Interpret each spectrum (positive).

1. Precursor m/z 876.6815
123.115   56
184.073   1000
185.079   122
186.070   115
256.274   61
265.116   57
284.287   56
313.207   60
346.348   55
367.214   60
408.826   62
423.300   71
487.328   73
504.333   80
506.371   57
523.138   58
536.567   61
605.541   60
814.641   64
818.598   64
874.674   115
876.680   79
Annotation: [M+H]+ of PC O-44:6, C52H94NO7P (rule-based lipid annotation). Observed at 474 s.
Peak assignments: 184.073 C5H15NO4P+; 346.348 C24H44N+; 423.300 C25H44O3P+; 814.641 C50H89NO5P+ (loss of C2H6O2)

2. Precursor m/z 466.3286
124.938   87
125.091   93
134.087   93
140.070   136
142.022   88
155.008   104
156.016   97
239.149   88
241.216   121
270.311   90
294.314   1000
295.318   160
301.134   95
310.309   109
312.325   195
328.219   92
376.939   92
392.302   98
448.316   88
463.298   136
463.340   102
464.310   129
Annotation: Composition C23H49NO6P+; not identified further. Likely class: Glycerophospholipids. Observed at 411 s.
Peak assignments: 140.070 C7H10NO2+; 241.216 C15H29O2+; 294.314 C20H40N+; 310.309 C20H40NO+; 312.325 C20H42NO+; 448.316 C23H47NO5P+ (loss of H2O)

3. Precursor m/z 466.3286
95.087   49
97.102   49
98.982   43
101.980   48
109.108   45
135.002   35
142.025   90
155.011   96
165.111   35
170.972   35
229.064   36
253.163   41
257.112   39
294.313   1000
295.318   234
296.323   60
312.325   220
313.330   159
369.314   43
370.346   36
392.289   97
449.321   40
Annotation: Likely formula C23H48NO6P ([M+H]+, ion C23H49NO6P+). Observed at 420 s.
Possible structures for C23H48NO6P [M+H]+ (probability): CCCCCCCCC=CCCCCCCCCNCCOP(=O)(O)OCC(O)CO (in silico), p=0.09; none of these, p=0.91
Peak assignments: 97.102 C7H13+; 155.011 C3H8O5P+; 294.313 C20H40N+; 312.325 C20H42NO+; 392.289 C20H43NO4P+ (loss of C3H6O2)

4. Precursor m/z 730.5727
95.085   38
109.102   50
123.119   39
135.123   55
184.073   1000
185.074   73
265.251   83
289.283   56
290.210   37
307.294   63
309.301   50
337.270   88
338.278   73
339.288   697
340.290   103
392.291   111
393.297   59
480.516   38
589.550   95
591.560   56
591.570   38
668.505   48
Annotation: Composition C41H81NO7P+; not identified further. Likely class: Glycerophospholipids. Observed at 506 s.
Peak assignments: 184.073 C5H15NO4P+; 265.251 C18H33O+; 339.288 C21H39O3+; 392.291 C20H43NO4P+; 393.297 C24H41O4+

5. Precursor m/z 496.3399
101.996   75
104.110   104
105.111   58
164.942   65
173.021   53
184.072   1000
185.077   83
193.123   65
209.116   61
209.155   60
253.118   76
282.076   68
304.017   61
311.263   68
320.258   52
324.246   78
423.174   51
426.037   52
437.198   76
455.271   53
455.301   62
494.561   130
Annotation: Composition C24H51NO7P+; not identified further. Likely class: Glycerophospholipids. Observed at 344 s.
Peak assignments: 173.021 C3H10O6P+; 184.072 C5H15NO4P+; 193.123 C12H17O2+; 209.116 C12H17O3+

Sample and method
Study organism: Pseudomonas aeruginosa group
Instrument: maXis
Sample: material: sputum (uncultured)
Data set: WinCF pH Experiments
